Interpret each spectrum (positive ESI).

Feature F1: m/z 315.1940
strong (>30%): 227.1429 [C16H19O+ (loss of C4H8O2)] 269.1894 [C19H25O+ (loss of CH2O2)] 315.1964 [C20H27O3+ precursor]
medium (5-30%): 95.0854 [C7H11+] 109.1012 [C8H13+] 121.1012 [C9H13+] 133.1013 [C10H13+] 145.1010 [C11H13+] 147.0803 [C10H11O+] 149.0961 [C10H13O+] 159.1168 [C12H15+] 161.0963 [C11H13O+] 163.1116 [C11H15O+] 171.0800 171.1165 [C13H15+] 175.1119 [C12H15O+] 187.1114 [C13H15O+] 195.1168 [C15H15+] 197.1321 [C15H17+] 199.1479 [C15H19+] 209.1326 [C16H17+] 211.1476 [C16H19+] 213.1275 [C15H17O+] 241.1947 [C18H25+ (loss of C2H2O3)] 251.1792 [C19H23+ (loss of CH2O2 + H2O)] 255.1377 287.2004 297.1848 [C20H25O2+ (loss of H2O)]
ID: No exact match. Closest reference: 7-hydroxy-1,4a-dimethyl-9-oxo-7-propan-2-yl-2,3,4,4b,5,6,10,10a-octahydrophenanthrene-1-carboxylic acid, CC(C)C1(O)C=C2C(=O)CC3C(C)(C(=O)O)CCCC3(C)C2CC1 ([M+H-H2O]+ 317.2111), shifted by -2.0157 (-H2). That gives C20H27O3+. Treat the relationship as a lead only. Elutes at 5.0 min.

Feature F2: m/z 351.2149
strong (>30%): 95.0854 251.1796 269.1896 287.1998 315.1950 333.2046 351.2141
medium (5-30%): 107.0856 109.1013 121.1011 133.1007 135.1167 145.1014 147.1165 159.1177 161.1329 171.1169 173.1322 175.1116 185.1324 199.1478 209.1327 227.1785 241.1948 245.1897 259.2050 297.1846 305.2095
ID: Not annotated. Elutes at 5.0 min.

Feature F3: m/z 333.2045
strong (>30%): 269.1895 [C19H25O+ (loss of CH2O2 + H2O)] 287.2001 [C19H27O2+ (loss of CH2O2)] 315.1953 [C20H27O3+ (loss of H2O)] 333.2052 [C20H29O4+ precursor]
medium (5-30%): 81.0696 [C6H9+] 95.0854 [C7H11+] 107.0492 [C7H7O+] 107.0854 [C8H11+] 109.1013 [C8H13+] 119.0855 [C9H11+] 121.1013 [C9H13+] 135.1168 [C10H15+] 137.0960 [C9H13O+] 147.0804 [C10H11O+] 149.0959 [C10H13O+] 151.1117 [C10H15O+] 153.1275 [C10H17O+] 161.0959 [C11H13O+] 185.1324 [C14H17+] 199.1478 [C15H19+] 201.1632 211.1477 213.1274 [C15H17O+] 229.1583 [C16H21O+] 241.1948 251.1796 259.1328 [C16H19O3+ (loss of C4H10O)] 297.1851 [C20H25O2+ (loss of 2 H2O)]
ID: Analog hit: 12,15-dihydroxy-7-methyl-8-oxabicyclo[11.3.0]hexadeca-2,10-dien-9-one | CC1CCCC=CC2CC(O)CC2C(O)C=CC(=O)O1 | [M+H-H2O]+ | delta +70.0419 | +C4H6O. That gives C20H29O4+. The scaffold is a hypothesis. May be an in-source fragment of F2. Elutes at 5.0 min.

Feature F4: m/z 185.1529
strong (>30%): 69.0699 83.0854 [C6H11+] 149.1324 [C11H17+ (loss of 2 H2O)] 167.1429 [C11H19O+ (loss of H2O)]
medium (5-30%): 55.0545 57.0702 67.0543 71.0492 71.0855 81.0698 [C6H9+] 85.0647 93.0698 [C7H9+ (loss of C4H12O2)] 95.0854 [C7H11+ (loss of C4H10O2)] 97.0647 [C6H9O+ (loss of C5H12O)] 97.1011 107.0854 [C8H11+ (loss of C3H10O2)] 109.1011 [C8H13+ (loss of C3H8O2)] 111.0804 [C7H11O+ (loss of C4H10O)] 121.1010 [C9H13+ (loss of C2H8O2)] 123.1167 [C9H15+ (loss of C2H6O2)] 125.0960 [C8H13O+ (loss of C3H8O)] 125.1324
weak (<5%): 57.0338 79.0543 83.0490 85.1012 99.0807 115.0753
ID: Tentative: delta-Undecalactone (C11H20O2, [M+H]+), C1(=O)CCCC(CCCCCC)O1, or a close isomer. Alternative with the same formula: gamma-Undecalactone (CCCCCCCC1CCC(=O)O1). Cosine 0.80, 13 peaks. Elutes at 5.0 min.

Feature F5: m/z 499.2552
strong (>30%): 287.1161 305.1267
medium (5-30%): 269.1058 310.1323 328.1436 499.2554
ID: Unknown. Elutes at 5.0 min.

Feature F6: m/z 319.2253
strong (>30%): 81.0699 [C6H9+] 147.1168 [C11H15+] 149.1324 [C11H17+] 193.1221 [C12H17O2+] 255.2102 [C19H27+ (loss of CH2O2 + H2O)] 273.2208 [C19H29O+ (loss of CH2O2)]
medium (5-30%): 67.0544 [C5H7+] 93.0697 [C7H9+] 95.0853 [C7H11+] 107.0853 [C8H11+] 109.1011 [C8H13+] 121.1010 [C9H13+] 123.1168 [C9H15+] 125.0961 [C8H13O+] 133.1012 [C10H13+] 135.1168 [C10H15+] 139.1119 [C9H15O+] 145.1012 [C11H13+] 151.1118 [C10H15O+] 159.1167 [C12H15+] 173.1324 [C13H17+] 179.1063 [C11H15O2+] 199.1477 [C15H19+] 215.1794 [C16H23+] 255.1749 [C18H23O+ (loss of C2H8O2)] 273.1854 [C18H25O2+ (loss of C2H6O)] 301.2154 [C20H29O2+ (loss of H2O)] 319.2258 [C20H31O3+ precursor]
ID: The ion is C20H31O3+. Estimated probability 1.00. Elutes at 5.1 min.

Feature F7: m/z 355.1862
strong (>30%): 337.1768 [C20H26NaO3+ (loss of H2O)]
medium (5-30%): 86.0963 199.0387 217.0495 355.1852 [C20H28NaO4+ precursor]
weak (<5%): 308.8990 311.1984 319.1660
ID: C20H28NaO4+; most likely C20H28O4 as [M+Na]+. No structure assigned. Estimated probability 0.92. Elutes at 5.1 min.

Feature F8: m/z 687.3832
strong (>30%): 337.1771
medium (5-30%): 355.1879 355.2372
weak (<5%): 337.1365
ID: No confident match or formula. Elutes at 5.1 min.

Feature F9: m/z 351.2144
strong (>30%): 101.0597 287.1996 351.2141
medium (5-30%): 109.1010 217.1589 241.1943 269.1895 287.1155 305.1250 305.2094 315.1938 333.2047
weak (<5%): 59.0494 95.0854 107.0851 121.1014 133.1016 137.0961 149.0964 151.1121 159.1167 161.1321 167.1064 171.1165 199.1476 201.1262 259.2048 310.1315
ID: Unassigned. Elutes at 5.1 min.

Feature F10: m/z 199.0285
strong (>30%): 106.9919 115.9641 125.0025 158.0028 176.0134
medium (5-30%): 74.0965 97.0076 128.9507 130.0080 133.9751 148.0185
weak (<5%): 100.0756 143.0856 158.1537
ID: No annotation. Elutes at 5.1 min.

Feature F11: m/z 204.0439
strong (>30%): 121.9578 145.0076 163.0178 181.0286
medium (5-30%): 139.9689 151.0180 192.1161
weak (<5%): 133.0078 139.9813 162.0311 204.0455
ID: No confident match or formula. Elutes at 5.1 min.

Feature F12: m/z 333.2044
strong (>30%): 147.0803 [C10H11O+] 229.1581 [C16H21O+] 269.1896 [C19H25O+ (loss of CH2O2 + H2O)] 287.1996 [C19H27O2+ (loss of CH2O2)] 315.1951 [C20H27O3+ (loss of H2O)] 333.2045 [C20H29O4+ precursor]
medium (5-30%): 81.0699 [C6H9+] 95.0855 [C7H11+] 107.0490 [C7H7O+] 107.0855 [C8H11+] 109.1011 [C8H13+] 119.0854 [C9H11+] 121.0647 [C8H9O+] 121.1012 [C9H13+] 133.0648 [C9H9O+] 145.1009 [C11H13+] 147.1168 [C11H15+] 149.0959 [C10H13O+] 159.1167 [C12H15+] 163.1113 [C11H15O+] 201.1636 [C15H21+] 211.1476 [C16H19+] 213.1275 [C15H17O+] 227.1431 [C16H19O+] 241.1949 [C18H25+ (loss of C2H4O4)] 251.1792 [C19H23+ (loss of CH6O4)] 275.1639 [C17H23O3+ (loss of C3H6O)] 297.1845 [C20H25O2+ (loss of 2 H2O)]
ID: The ion is C20H29O4+. Estimated probability 1.00. Elutes at 5.2 min.

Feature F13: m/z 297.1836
strong (>30%): 145.1011 [C11H13+] 251.1790 [C19H23+ (loss of CH2O2)] 297.1845 [C20H25O2+ precursor]
medium (5-30%): 93.0698 [C7H9+] 131.0855 [C10H11+] 157.1010 [C12H13+] 195.1167 [C15H15+] 201.0717 209.1322 [C16H17+ (loss of C4H8O2)] 236.1555 [C18H20+•] 282.1610 [C19H22O2+•]
weak (<5%): 81.0699 [C6H9+] 95.0855 [C7H11+] 107.0854 [C8H11+] 113.0708 119.0854 [C9H11+] 121.1009 [C9H13+] 133.1010 169.1013 [C13H13+] 171.1162 [C13H15+] 183.1165 [C14H15+] 211.1484 214.9737 215.0107 223.1487 [C17H19+ (loss of C3H6O2)] 232.9837 237.1628 [C18H21+ (loss of C2H4O2)] 269.1891
ID: The ion is C20H25O2+. Estimated probability 1.00. Elutes at 5.2 min.

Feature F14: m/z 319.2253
strong (>30%): 231.1739 [C16H23O+ (loss of C4H8O2)] 273.2206 [C19H29O+ (loss of CH2O2)] 277.1792 [C17H25O3+ (loss of C3H6)] 278.1828
medium (5-30%): 81.0698 [C6H9+] 95.0855 [C7H11+] 109.0647 [C7H9O+] 109.1011 [C8H13+] 119.0856 [C9H11+] 121.1011 [C9H13+] 123.0804 [C8H11O+] 123.1166 [C9H15+] 131.0855 [C10H11+] 133.1014 [C10H13+] 139.1113 [C9H15O+] 145.1010 [C11H13+] 147.1168 [C11H15+] 173.1325 [C13H17+] 199.1477 [C15H19+] 213.1630 [C16H21+] 227.1794 [C17H23+ (loss of C3H8O3)] 231.1384 [C15H19O2+ (loss of C5H12O)] 232.1776 255.1743 [C18H23O+ (loss of C2H8O2)] 255.2103 [C19H27+ (loss of CH2O2 + H2O)] 273.1847 [C18H25O2+ (loss of C2H6O)] 301.2150 [C20H29O2+ (loss of H2O)] 319.2260 [C20H31O3+ precursor]
ID: The ion is C20H31O3+. Estimated probability 1.00. Elutes at 5.3 min.

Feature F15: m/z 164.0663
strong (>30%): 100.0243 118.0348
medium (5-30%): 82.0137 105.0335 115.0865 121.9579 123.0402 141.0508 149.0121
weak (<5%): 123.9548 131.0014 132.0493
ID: Unknown. Elutes at 5.3 min.

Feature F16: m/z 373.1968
strong (>30%): 203.1067 [C13H15O2+] 331.1892 [C20H27O4+ (loss of H3NaO)] 373.1982 [C20H30NaO5+ precursor]
medium (5-30%): 204.1098 285.1858 332.1918 355.1879 [C20H28NaO4+ (loss of H2O)] 355.2619
weak (<5%): 109.1009 [C8H13+] 111.0438 111.0810 [C7H11O+] 121.1012 [C9H13+] 124.0512 133.1012 [C10H13+] 147.1161 [C11H15+] 147.8638 163.0377 267.1750 [C19H23O+] 286.1893 311.1985 [C19H28NaO2+ (loss of CH2O3)] 337.2513
ID: C20H30NaO5+; most likely C20H30O5 as [M+Na]+. No structure assigned. Estimated probability 0.90. Elutes at 5.3 min.

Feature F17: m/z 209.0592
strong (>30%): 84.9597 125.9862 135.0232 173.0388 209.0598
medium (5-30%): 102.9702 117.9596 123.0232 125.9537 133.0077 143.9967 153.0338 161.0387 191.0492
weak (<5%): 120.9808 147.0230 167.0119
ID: Not annotated. Elutes at 5.3 min.

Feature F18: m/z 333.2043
strong (>30%): 269.1895 [C19H25O+ (loss of CH2O2 + H2O)] 287.1996 [C19H27O2+ (loss of CH2O2)] 315.1949 [C20H27O3+ (loss of H2O)] 333.2049 [C20H29O4+ precursor]
medium (5-30%): 81.0698 [C6H9+] 95.0853 [C7H11+] 107.0852 [C8H11+] 109.1010 [C8H13+] 121.1011 [C9H13+] 123.1165 [C9H15+] 133.1014 [C10H13+] 145.1012 [C11H13+] 147.0804 [C10H11O+] 147.1167 [C11H15+] 149.0965 [C10H13O+] 159.1168 [C12H15+] 161.0957 [C11H13O+] 163.1115 [C11H15O+] 171.1167 [C13H15+] 199.1480 [C15H19+] 211.1473 [C16H19+] 227.1424 [C16H19O+] 241.1947 [C18H25+ (loss of C2H4O4)] 251.1791 [C19H23+ (loss of CH6O4)] 259.2048 [C18H27O+ (loss of C2H2O3)] 289.1797 [C18H25O3+ (loss of C2H4O)] 291.1954 [C18H27O3+ (loss of C2H2O)] 297.1841 [C20H25O2+ (loss of 2 H2O)]
ID: The ion is C20H29O4+. Estimated probability 1.00. Elutes at 5.3 min.

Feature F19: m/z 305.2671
strong (>30%): 67.0544 [C5H7+] 81.0699 [C6H9+] 83.0856 [C6H11+] 95.0855 [C7H11+] 97.1012 [C7H13+] 109.1012 [C8H13+] 121.1009 [C9H13+] 135.1169 [C10H15+]
medium (5-30%): 55.0545 [C4H7+] 57.0700 [C4H9+] 69.0700 [C5H9+] 71.0493 [C4H7O+] 79.0543 [C6H7+] 93.0698 [C7H9+] 107.0857 [C8H11+] 123.1170 [C9H15+] 127.9706 137.1322 [C10H17+] 149.1324 [C11H17+] 162.9984 173.1328 180.1014 214.1727 215.8737 251.2353 256.1175
weak (<5%): 92.9036
ID: C17H37O4+; most likely C17H36O4 as [M+H]+. No structure assigned. Estimated probability 0.93. Elutes at 5.4 min.

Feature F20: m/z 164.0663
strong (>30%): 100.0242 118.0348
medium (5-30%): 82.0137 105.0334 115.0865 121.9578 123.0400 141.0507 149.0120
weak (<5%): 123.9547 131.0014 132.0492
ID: Not annotated. Elutes at 5.4 min.

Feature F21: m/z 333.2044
strong (>30%): 269.1895 [C19H25O+ (loss of CH2O2 + H2O)] 315.1951 [C20H27O3+ (loss of H2O)] 333.2051 [C20H29O4+ precursor]
medium (5-30%): 95.0855 107.0855 [C8H11+] 121.1012 [C9H13+] 145.1013 [C11H13+] 147.0804 [C10H11O+] 159.1165 [C12H15+] 163.1115 [C11H15O+] 204.1095 241.1950 [C18H25+ (loss of C2H4O4)] 251.1792 [C19H23+ (loss of CH6O4)] 287.1999 [C19H27O2+ (loss of CH2O2)] 297.1846 [C20H25O2+ (loss of 2 H2O)]
weak (<5%): 109.1013 [C8H13+] 119.0855 [C9H11+] 147.1165 [C11H15+] 161.0963 [C11H13O+] 175.1117 189.1276 195.1167 199.1482 203.1070 213.1271 259.2061
ID: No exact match. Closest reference: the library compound, C=CC1(C)CC(O)C2(CCC3C(C)(C(=O)O)CCCC3(C)C2=O)C1 ([M+H]+ 335.2217), shifted by -2.0157 (-H2). Ion C20H29O4+, neutral C20H28O4. Likely change: two fewer hydrogens (one more ring or double bond). The formula is firmer than the structure. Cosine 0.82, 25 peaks. Elutes at 5.4 min.

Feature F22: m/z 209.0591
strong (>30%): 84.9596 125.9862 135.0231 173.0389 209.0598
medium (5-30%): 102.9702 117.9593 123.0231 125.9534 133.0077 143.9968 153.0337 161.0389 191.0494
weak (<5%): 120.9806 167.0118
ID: Not annotated. Elutes at 5.4 min.

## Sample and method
Species: Mandrillus sphinx
MS platform: Q Exactive
Preparation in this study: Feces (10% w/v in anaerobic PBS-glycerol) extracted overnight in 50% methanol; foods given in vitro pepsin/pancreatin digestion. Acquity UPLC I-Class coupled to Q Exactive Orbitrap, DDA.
Material: feces
Method: LC-MS/MS, Q Exactive, DDA
Extract: 50% methanol
Title: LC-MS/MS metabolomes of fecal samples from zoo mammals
